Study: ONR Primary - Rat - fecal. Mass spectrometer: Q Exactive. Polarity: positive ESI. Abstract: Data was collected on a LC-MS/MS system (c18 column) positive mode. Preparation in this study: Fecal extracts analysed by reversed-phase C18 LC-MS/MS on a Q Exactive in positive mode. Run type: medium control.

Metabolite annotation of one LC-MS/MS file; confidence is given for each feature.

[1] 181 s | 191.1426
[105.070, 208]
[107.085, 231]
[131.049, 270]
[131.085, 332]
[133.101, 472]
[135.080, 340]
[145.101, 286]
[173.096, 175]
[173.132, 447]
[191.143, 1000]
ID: Composition C13H19O+; not identified further. Estimated probability 1.00.
Peaks: 105.070 = C8H9+ loss of C5H10O | 107.085 = C8H11+ loss of C5H8O | 131.085 = C10H11+ loss of C3H8O | 133.101 = C10H13+ loss of C3H6O | 135.080 = C9H11O+ loss of C4H8 | 145.101 = C11H13+ loss of C2H6O | 173.132 = C13H17+ loss of H2O | 191.143 = C13H19O+ precursor

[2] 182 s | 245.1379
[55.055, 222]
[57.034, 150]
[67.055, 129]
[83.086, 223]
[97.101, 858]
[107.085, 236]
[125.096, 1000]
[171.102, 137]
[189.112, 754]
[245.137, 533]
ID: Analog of Diethyl 2-methyl-3-oxosuccinate (CCOC(=O)C(=O)C(C)C(=O)OCC); mass difference +42.0470, +C3H6. So [M+H]+ of C12H20O5. Treat the relationship as a lead only.
Peaks: 55.055 = C4H7+ | 57.034 = C3H5O+ | 67.055 = C5H7+ | 83.086 = C6H11+ | 97.101 = C7H13+ | 107.085 = C8H11+ | 125.096 = C8H13O+ | 171.102 = C9H15O3+ loss of C3H6O2 | 189.112 = C9H17O4+ loss of C3H4O | 245.137 = C12H21O5+ precursor

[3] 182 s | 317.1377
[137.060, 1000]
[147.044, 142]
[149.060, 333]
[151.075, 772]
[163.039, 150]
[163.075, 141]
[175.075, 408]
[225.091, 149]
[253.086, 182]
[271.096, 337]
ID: Composition C18H21O5+; not identified further. Estimated probability 1.00.
Peaks: 137.060 = C8H9O2+ | 147.044 = C9H7O2+ | 149.060 = C9H9O2+ | 151.075 = C9H11O2+ | 163.039 = C9H7O3+ | 163.075 = C10H11O2+ | 175.075 = C11H11O2+ | 225.091 = C15H13O2+ loss of C3H8O3 | 253.086 = C16H13O3+ loss of C2H8O2 | 271.096 = C16H15O4+ loss of C2H6O

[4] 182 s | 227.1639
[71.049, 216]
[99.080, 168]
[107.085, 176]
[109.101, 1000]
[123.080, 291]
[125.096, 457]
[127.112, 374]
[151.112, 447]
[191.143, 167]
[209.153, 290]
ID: C13H23O3+; most likely C13H22O3 as [M+H]+. No structure assigned. Estimated probability 0.88.
Peaks: 71.049 = C4H7O+ | 99.080 = C6H11O+ | 107.085 = C8H11+ | 109.101 = C8H13+ | 123.080 = C8H11O+ | 125.096 = C8H13O+ | 127.112 = C8H15O+ | 151.112 = C10H15O+ loss of C3H8O2 | 191.143 = C13H19O+ loss of 2 H2O | 209.153 = C13H21O2+ loss of H2O
Chance of each structure for C13H22O3 [M+H]+: 6,6-dimethyl-2,5,10-undecanetrione, CC(=O)CCCC(C)(C)C(=O)CCC(C)=O 19% | not listed 81%

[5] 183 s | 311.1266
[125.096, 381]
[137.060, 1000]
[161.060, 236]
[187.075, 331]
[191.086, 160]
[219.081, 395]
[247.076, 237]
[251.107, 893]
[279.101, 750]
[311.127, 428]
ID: Composition C19H19O4+; not identified further. Estimated probability 0.98.
Peaks: 125.096 = C8H13O+ | 137.060 = C8H9O2+ | 161.060 = C10H9O2+ | 187.075 = C12H11O2+ | 191.086 = C15H11+ | 219.081 = C16H11O+ loss of C3H8O3 | 247.076 = C17H11O2+ loss of C2H8O2 | 251.107 = C17H15O2+ loss of C2H4O2 | 279.101 = C18H15O3+ loss of CH4O | 311.127 = C19H19O4+ precursor

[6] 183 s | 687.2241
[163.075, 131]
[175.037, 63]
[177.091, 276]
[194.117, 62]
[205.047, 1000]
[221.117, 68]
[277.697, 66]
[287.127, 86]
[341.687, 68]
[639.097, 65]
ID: Not annotated.

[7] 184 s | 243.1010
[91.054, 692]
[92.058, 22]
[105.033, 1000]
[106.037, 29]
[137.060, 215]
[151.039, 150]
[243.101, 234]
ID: Composition C15H15O3+; not identified further. Estimated probability 1.00.
Peaks: 91.054 = C7H7+ | 105.033 = C7H5O+ | 137.060 = C8H9O2+ | 151.039 = C8H7O3+ loss of C7H8 | 243.101 = C15H15O3+ precursor

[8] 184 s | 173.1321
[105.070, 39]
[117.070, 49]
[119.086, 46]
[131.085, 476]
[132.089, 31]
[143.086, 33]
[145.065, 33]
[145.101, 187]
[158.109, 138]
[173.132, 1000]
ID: Composition C13H17+; not identified further. Estimated probability 1.00.
Peaks: 105.070 = C8H9+ loss of C5H8 | 117.070 = C9H9+ loss of C4H8 | 119.086 = C9H11+ loss of C4H6 | 131.085 = C10H11+ loss of C3H6 | 143.086 = C11H11+ loss of C2H6 | 145.101 = C11H13+ loss of C2H4 | 158.109 = C12H14+• | 173.132 = C13H17+ precursor

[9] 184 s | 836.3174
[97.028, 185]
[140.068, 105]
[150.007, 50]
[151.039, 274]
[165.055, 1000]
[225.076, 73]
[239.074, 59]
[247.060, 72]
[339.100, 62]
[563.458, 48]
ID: C36H54NO21+; most likely C36H50O21 as [M+NH4]+. No structure assigned. Estimated probability 1.00.
Peaks: 97.028 = C5H5O2+ | 151.039 = C8H7O3+ | 165.055 = C9H9O3+ | 225.076 = C11H13O5+ | 247.060 = C13H11O5+

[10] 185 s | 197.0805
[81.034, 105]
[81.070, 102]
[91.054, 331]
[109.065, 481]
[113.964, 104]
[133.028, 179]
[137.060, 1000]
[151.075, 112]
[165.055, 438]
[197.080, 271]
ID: Composition C10H13O4+; not identified further. Estimated probability 1.00.
Peaks: 81.034 = C5H5O+ | 81.070 = C6H9+ | 91.054 = C7H7+ | 109.065 = C7H9O+ loss of C3H4O3 | 133.028 = C8H5O2+ loss of C2H8O2 | 137.060 = C8H9O2+ loss of C2H4O2 | 151.075 = C9H11O2+ loss of CH2O2 | 165.055 = C9H9O3+ loss of CH4O | 197.080 = C10H13O4+ precursor

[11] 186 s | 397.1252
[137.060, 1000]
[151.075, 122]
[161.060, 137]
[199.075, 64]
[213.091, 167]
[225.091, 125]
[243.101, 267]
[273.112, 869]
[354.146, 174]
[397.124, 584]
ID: C20H22NaO7+; most likely C20H22O7 as [M+Na]+. No structure assigned. Estimated probability 0.92.
Peaks: 137.060 = C8H9O2+ | 151.075 = C9H11O2+ | 161.060 = C10H9O2+ | 199.075 = C13H11O2+ | 213.091 = C14H13O2+ | 225.091 = C15H13O2+ | 243.101 = C15H15O3+ | 273.112 = C16H17O4+ | 397.124 = C20H22NaO7+ precursor

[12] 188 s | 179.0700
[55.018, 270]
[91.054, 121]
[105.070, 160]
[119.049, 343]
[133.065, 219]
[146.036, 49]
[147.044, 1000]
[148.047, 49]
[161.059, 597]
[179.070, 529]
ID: Level 2: Coniferyl aldehyde | C10H10O3 | [M+H]+ | COc1cc(C=CC=O)ccc1O A positional isomer or stereoisomer could give the same spectrum.
Peaks: 55.018 = C3H3O+ | 91.054 = C7H7+ benzyl/tropylium | 105.070 = C8H9+ loss of C2H2O3 | 119.049 = C8H7O+ loss of C2H4O2 | 133.065 = C9H9O+ loss of CH2O2 | 147.044 = C9H7O2+ coumaroyl acylium | 161.059 = C10H9O2+ loss of H2O | 179.070 = C10H11O3+ precursor

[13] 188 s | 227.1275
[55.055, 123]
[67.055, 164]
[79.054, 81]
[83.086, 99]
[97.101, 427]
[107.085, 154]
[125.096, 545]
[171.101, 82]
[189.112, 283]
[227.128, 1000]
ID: Composition C12H19O4+; not identified further. Possibly formed in the source. Estimated probability 1.00.
Peaks: 55.055 = C4H7+ | 67.055 = C5H7+ | 79.054 = C6H7+ | 83.086 = C6H11+ | 97.101 = C7H13+ | 107.085 = C8H11+ | 125.096 = C8H13O+ | 171.101 = C9H15O3+ loss of C3H4O | 189.112 = C9H17O4+ loss of C3H2 | 227.128 = C12H19O4+ precursor

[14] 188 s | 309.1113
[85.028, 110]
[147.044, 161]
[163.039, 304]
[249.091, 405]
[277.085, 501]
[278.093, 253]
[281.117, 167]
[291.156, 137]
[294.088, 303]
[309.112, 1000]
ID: Composition C19H17O4+; not identified further. Possibly formed in the source. Estimated probability 1.00.
Peaks: 85.028 = C4H5O2+ | 147.044 = C9H7O2+ | 163.039 = C9H7O3+ | 249.091 = C17H13O2+ loss of C2H4O2 | 277.085 = C18H13O3+ loss of CH4O | 281.117 = C18H17O3+ loss of CO | 294.088 = C18H14O4+• | 309.112 = C19H17O4+ precursor

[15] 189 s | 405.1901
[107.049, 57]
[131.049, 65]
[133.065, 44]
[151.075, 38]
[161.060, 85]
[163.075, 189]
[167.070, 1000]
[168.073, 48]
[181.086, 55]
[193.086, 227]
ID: Composition C22H29O7+; not identified further. Estimated probability 1.00.
Peaks: 107.049 = C7H7O+ | 131.049 = C9H7O+ | 133.065 = C9H9O+ | 161.060 = C10H9O2+ | 163.075 = C10H11O2+ | 167.070 = C9H11O3+ | 181.086 = C10H13O3+ | 193.086 = C11H13O3+

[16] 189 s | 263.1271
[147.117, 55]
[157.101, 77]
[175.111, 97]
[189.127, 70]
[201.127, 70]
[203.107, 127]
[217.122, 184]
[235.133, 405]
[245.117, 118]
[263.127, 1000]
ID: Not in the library, but it fragments like Terrecyclic Acid (C=C1C(=O)CC2C3CCC(C(=O)O)C12CC3(C)C) offset by +13.9793 = +O -H2. That gives C15H18O4 ([M+H]+). The link is tentative.
Peaks: 147.117 = C11H15+ | 157.101 = C12H13+ | 175.111 = C12H15O+ loss of C3H4O3 | 189.127 = C13H17O+ loss of C2H2O3 | 201.127 = C14H17O+ loss of CH2O3 | 203.107 = C13H15O2+ loss of C2H4O2 | 217.122 = C14H17O2+ loss of CH2O2 | 235.133 = C14H19O3+ loss of CO | 245.117 = C15H17O3+ loss of H2O | 263.127 = C15H19O4+ precursor

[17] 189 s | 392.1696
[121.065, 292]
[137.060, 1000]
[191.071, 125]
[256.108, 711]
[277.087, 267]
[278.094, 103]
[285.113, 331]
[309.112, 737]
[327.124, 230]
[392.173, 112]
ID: C20H26NO7+; most likely C20H22O7 as [M+NH4]+. No structure assigned. Estimated probability 0.91.
Peaks: 121.065 = C8H9O+ | 137.060 = C8H9O2+ | 191.071 = C11H11O3+ | 256.108 = C16H16O3+• | 278.094 = C18H14O3+• | 309.112 = C19H17O4+ loss of CH9NO3 | 327.124 = C19H19O5+ loss of CH7NO2 | 392.173 = C20H26NO7+ precursor

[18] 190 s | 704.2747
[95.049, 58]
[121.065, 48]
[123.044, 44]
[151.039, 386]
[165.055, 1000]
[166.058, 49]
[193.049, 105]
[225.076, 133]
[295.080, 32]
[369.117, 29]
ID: [M+NH4]+ of Nuezhenide (C31H42O17); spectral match. CC=C1C(OC2OC(CO)C(O)C(O)C2O)OC=C(C(=O)OC)C1CC(=O)OCC1OC(OCCc2ccc(O)cc2)C(O)C(O)C1O Stereochemistry is not determined.
Peaks: 95.049 = C6H7O+ | 121.065 = C8H9O+ | 123.044 = C7H7O2+ | 151.039 = C8H7O3+ | 165.055 = C9H9O3+ | 193.049 = C10H9O4+ | 225.076 = C11H13O5+ | 369.117 = C17H21O9+

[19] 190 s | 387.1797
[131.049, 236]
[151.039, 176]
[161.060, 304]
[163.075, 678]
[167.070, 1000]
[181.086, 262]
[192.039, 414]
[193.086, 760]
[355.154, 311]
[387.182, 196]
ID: Composition C22H27O6+; not identified further. Estimated probability 0.95.
Peaks: 131.049 = C9H7O+ | 151.039 = C8H7O3+ | 161.060 = C10H9O2+ | 163.075 = C10H11O2+ | 167.070 = C9H11O3+ | 181.086 = C10H13O3+ | 193.086 = C11H13O3+ | 355.154 = C21H23O5+ loss of CH4O | 387.182 = C22H27O6+ precursor

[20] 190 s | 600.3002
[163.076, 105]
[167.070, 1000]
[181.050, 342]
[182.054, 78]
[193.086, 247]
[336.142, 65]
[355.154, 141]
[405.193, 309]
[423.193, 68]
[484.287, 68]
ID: C29H46NO12+; most likely C29H42O12 as [M+NH4]+. No structure assigned. Estimated probability 0.94.
Peaks: 163.076 = C10H11O2+ | 167.070 = C9H11O3+ | 181.050 = C9H9O4+ | 193.086 = C11H13O3+

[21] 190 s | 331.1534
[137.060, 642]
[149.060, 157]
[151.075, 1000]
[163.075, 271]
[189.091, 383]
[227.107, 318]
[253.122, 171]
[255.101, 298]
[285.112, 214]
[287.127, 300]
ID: Composition C19H23O5+; not identified further. Estimated probability 1.00.
Peaks: 137.060 = C8H9O2+ | 149.060 = C9H9O2+ | 151.075 = C9H11O2+ | 163.075 = C10H11O2+ | 189.091 = C12H13O2+ | 227.107 = C15H15O2+ | 253.122 = C17H17O2+ loss of C2H6O3 | 255.101 = C16H15O3+ loss of C3H8O2 | 285.112 = C17H17O4+ loss of C2H6O | 287.127 = C17H19O4+ loss of C2H4O

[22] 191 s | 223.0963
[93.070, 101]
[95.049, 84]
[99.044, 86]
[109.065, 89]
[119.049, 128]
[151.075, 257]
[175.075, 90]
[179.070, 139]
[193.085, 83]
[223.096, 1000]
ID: C12H15O4+; most likely C12H14O4 as [M+H]+. No structure assigned. Estimated probability 0.73.
Peaks: 93.070 = C7H9+ | 95.049 = C6H7O+ | 99.044 = C5H7O2+ | 109.065 = C7H9O+ | 119.049 = C8H7O+ | 151.075 = C9H11O2+ loss of C3H4O2 | 175.075 = C11H11O2+ loss of CH4O2 | 179.070 = C10H11O3+ loss of C2H4O | 193.085 = C11H13O3+ loss of CH2O | 223.096 = C12H15O4+ precursor

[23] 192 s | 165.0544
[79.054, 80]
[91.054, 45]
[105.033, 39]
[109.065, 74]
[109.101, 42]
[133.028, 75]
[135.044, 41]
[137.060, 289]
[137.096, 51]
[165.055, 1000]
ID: Composition C9H9O3+; not identified further. Estimated probability 1.00. Possibly an in-source product of 18.
Peaks: 79.054 = C6H7+ loss of C3H2O3 | 91.054 = C7H7+ loss of C2H2O3 | 105.033 = C7H5O+ loss of C2H4O2 | 109.065 = C7H9O+ loss of C2O2 | 133.028 = C8H5O2+ loss of CH4O | 135.044 = C8H7O2+ loss of CH2O | 137.060 = C8H9O2+ loss of CO | 165.055 = C9H9O3+ precursor

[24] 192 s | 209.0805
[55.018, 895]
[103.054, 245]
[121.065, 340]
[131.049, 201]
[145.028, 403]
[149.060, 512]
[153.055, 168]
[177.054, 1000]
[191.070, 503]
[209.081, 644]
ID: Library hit: Sinapaldehyde; C11H12O4; [M+H]+; O(C)c1cc(C=CC=O)cc(OC)c1O. A positional isomer or stereoisomer could give the same spectrum.
Peaks: 55.018 = C3H3O+ | 103.054 = C8H7+ | 121.065 = C8H9O+ loss of C3H4O3 | 131.049 = C9H7O+ loss of C2H6O3 | 145.028 = C9H5O2+ loss of C2H8O2 | 149.060 = C9H9O2+ loss of C2H4O2 | 153.055 = C8H9O3+ from *c1cc(OC)c(O)c(OC)c1 | 177.054 = C10H9O3+ feruloyl acylium | 191.070 = C11H11O3+ loss of H2O | 209.081 = C11H13O4+ precursor

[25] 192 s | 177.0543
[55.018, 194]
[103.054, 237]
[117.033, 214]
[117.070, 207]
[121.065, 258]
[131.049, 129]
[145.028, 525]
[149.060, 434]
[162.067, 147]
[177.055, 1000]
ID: Composition C10H9O3+; not identified further. Possibly formed in the source. Estimated probability 1.00. May be an in-source fragment of 24.
Peaks: 55.018 = C3H3O+ | 103.054 = C8H7+ loss of C2H2O3 | 117.033 = C8H5O+ loss of C2H4O2 | 121.065 = C8H9O+ loss of C2O2 | 131.049 = C9H7O+ loss of CH2O2 | 145.028 = C9H5O2+ loss of CH4O | 149.060 = C9H9O2+ loss of CO | 177.055 = C10H9O3+ precursor

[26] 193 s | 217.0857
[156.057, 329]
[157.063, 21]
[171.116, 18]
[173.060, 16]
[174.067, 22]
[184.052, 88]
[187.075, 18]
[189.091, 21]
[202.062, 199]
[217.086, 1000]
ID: Composition C13H13O3+; not identified further. Estimated probability 1.00.
Peaks: 156.057 = C11H8O+• | 173.060 = C11H9O2+ loss of C2H4O | 184.052 = C12H8O2+• | 187.075 = C12H11O2+ loss of CH2O | 189.091 = C12H13O2+ loss of CO | 202.062 = C12H10O3+• | 217.086 = C13H13O3+ precursor

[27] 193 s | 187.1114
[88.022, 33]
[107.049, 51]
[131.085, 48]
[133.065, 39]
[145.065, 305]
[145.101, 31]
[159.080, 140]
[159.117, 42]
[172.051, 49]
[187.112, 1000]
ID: Composition C13H15O+; not identified further. Estimated probability 0.99.
Peaks: 107.049 = C7H7O+ loss of C6H8 | 131.085 = C10H11+ loss of C3H4O | 133.065 = C9H9O+ loss of C4H6 | 145.065 = C10H9O+ loss of C3H6 | 145.101 = C11H13+ loss of C2H2O | 159.080 = C11H11O+ loss of C2H4 | 159.117 = C12H15+ loss of CO | 187.112 = C13H15O+ precursor

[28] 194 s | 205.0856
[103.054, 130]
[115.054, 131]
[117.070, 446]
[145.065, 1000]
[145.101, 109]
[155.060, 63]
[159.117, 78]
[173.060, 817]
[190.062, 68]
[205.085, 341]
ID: Composition C12H13O3+; not identified further. Estimated probability 1.00.
Peaks: 103.054 = C8H7+ | 115.054 = C9H7+ loss of C3H6O3 | 117.070 = C9H9+ loss of C3H4O3 | 145.065 = C10H9O+ loss of C2H4O2 | 173.060 = C11H9O2+ loss of CH4O | 205.085 = C12H13O3+ precursor

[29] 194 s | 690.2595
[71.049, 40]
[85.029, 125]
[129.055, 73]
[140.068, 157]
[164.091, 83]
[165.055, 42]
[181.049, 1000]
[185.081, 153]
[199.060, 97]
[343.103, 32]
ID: C30H44NO17+; most likely C30H40O17 as [M+NH4]+. No structure assigned. Likely class: Tannins. Estimated probability 0.97.
Peaks: 71.049 = C4H7O+ | 85.029 = C4H5O2+ | 129.055 = C6H9O3+ | 164.091 = C6H14NO4+ | 165.055 = C9H9O3+ | 181.049 = C9H9O4+ | 185.081 = C9H13O4+ | 199.060 = C9H11O5+
Chance of each structure for C30H40O17 [M+NH4]+: COc1cc(OC)c(OC2OC(COC(=O)c3cc(OC)c(OC4OC(C)C(O)C(O)C4O)c(OC)c3)C(O)C(O)C2O)c(OC)c1 (in silico) 7% | COc1cc(OC2OC(COC(=O)c3cc(OC)c(OC4OC(C)C(O)C(O)C4O)c(OC)c3)C(O)C(O)C2O)cc(OC)c1OC (in silico) 6% | not listed 87%

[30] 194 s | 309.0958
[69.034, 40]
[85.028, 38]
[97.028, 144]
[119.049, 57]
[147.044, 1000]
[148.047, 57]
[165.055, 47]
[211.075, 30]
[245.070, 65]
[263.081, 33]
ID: Composition C15H17O7+; not identified further. Estimated probability 1.00.
Peaks: 97.028 = C5H5O2+ | 119.049 = C8H7O+ | 147.044 = C9H7O2+ | 165.055 = C9H9O3+

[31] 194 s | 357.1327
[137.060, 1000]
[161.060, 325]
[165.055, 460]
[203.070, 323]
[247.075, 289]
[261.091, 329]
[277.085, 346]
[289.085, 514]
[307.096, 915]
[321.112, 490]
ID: Composition C20H21O6+; not identified further. Estimated probability 1.00.
Peaks: 137.060 = C8H9O2+ | 161.060 = C10H9O2+ | 165.055 = C9H9O3+ | 203.070 = C12H11O3+ | 247.075 = C17H11O2+ | 261.091 = C18H13O2+ loss of C2H8O4 | 277.085 = C18H13O3+ loss of C2H8O3 | 289.085 = C19H13O3+ loss of CH8O3 | 307.096 = C19H15O4+ loss of CH6O2 | 321.112 = C20H17O4+ loss of 2 H2O

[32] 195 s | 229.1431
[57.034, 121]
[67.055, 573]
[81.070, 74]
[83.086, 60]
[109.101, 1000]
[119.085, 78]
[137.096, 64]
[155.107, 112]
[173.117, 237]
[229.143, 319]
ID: C12H21O4+; most likely C12H20O4 as [M+H]+. No structure assigned. Estimated probability 0.96.
Peaks: 57.034 = C3H5O+ | 67.055 = C5H7+ | 81.070 = C6H9+ | 83.086 = C6H11+ | 109.101 = C8H13+ | 119.085 = C9H11+ | 137.096 = C9H13O+ loss of C3H8O3 | 155.107 = C9H15O2+ loss of C3H6O2 | 173.117 = C9H17O3+ loss of C3H4O | 229.143 = C12H21O4+ precursor

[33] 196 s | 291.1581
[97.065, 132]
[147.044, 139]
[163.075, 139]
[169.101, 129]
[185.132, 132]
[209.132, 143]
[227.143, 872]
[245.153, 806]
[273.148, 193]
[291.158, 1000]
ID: C17H23O4+; most likely C17H22O4 as [M+H]+. No structure assigned. Estimated probability 0.94.
Peaks: 97.065 = C6H9O+ | 147.044 = C9H7O2+ | 163.075 = C10H11O2+ | 169.101 = C13H13+ | 185.132 = C14H17+ | 209.132 = C16H17+ loss of CH6O4 | 227.143 = C16H19O+ loss of CH2O2 + H2O | 245.153 = C16H21O2+ loss of CH2O2 | 273.148 = C17H21O3+ loss of H2O | 291.158 = C17H23O4+ precursor

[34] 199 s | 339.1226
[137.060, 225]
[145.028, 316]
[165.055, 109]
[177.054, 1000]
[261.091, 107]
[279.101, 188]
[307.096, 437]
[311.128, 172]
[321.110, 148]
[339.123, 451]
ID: Composition C20H19O5+; not identified further. Estimated probability 1.00.
Peaks: 137.060 = C8H9O2+ | 145.028 = C9H5O2+ | 165.055 = C9H9O3+ | 177.054 = C10H9O3+ | 261.091 = C18H13O2+ loss of C2H6O3 | 279.101 = C18H15O3+ loss of C2H4O2 | 307.096 = C19H15O4+ loss of CH4O | 311.128 = C19H19O4+ loss of CO | 339.123 = C20H19O5+ precursor

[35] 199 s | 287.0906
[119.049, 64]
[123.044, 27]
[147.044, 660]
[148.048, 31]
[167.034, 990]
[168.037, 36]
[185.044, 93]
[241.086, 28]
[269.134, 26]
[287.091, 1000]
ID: Level 2: Sakuranetin | C16H14O5 | [M+H]+ | COc1cc(O)c2c(c1)OC(c1ccc(O)cc1)CC2=O Isomers are not excluded.
Peaks: 119.049 = C8H7O+ | 123.044 = C7H7O2+ | 147.044 = C9H7O2+ | 167.034 = C8H7O4+ | 287.091 = C16H15O5+ precursor

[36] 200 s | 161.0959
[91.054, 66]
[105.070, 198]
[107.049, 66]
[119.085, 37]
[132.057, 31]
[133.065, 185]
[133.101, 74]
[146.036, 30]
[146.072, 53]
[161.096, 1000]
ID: Composition C11H13O+; not identified further. Estimated probability 1.00.
Peaks: 91.054 = C7H7+ loss of C4H6O | 105.070 = C8H9+ loss of C3H4O | 107.049 = C7H7O+ loss of C4H6 | 119.085 = C9H11+ loss of C2H2O | 132.057 = C9H8O+• | 133.065 = C9H9O+ loss of C2H4 | 133.101 = C10H13+ loss of CO | 146.072 = C10H10O+• | 161.096 = C11H13O+ precursor

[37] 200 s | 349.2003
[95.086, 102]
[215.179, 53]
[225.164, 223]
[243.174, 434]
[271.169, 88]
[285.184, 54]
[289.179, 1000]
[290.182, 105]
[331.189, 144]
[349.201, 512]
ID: Composition C20H29O5+; not identified further. Estimated probability 1.00.
Peaks: 95.086 = C7H11+ | 215.179 = C16H23+ | 225.164 = C17H21+ | 243.174 = C17H23O+ | 271.169 = C18H23O2+ loss of C2H6O3 | 285.184 = C19H25O2+ loss of CH2O2 + H2O | 289.179 = C18H25O3+ loss of C2H4O2 | 331.189 = C20H27O4+ loss of H2O | 349.201 = C20H29O5+ precursor

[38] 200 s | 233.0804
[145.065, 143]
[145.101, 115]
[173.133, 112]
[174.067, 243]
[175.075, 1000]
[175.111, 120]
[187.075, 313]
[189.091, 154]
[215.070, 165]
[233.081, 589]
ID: C13H13O4+; most likely C13H12O4 as [M+H]+. No structure assigned. Estimated probability 0.89.
Peaks: 145.065 = C10H9O+ loss of C3H4O3 | 145.101 = C11H13+ loss of C2O4 | 174.067 = C11H10O2+• | 175.075 = C11H11O2+ loss of C2H2O2 | 187.075 = C12H11O2+ loss of CH2O2 | 189.091 = C12H13O2+ loss of CO2 | 215.070 = C13H11O3+ loss of H2O | 233.081 = C13H13O4+ precursor
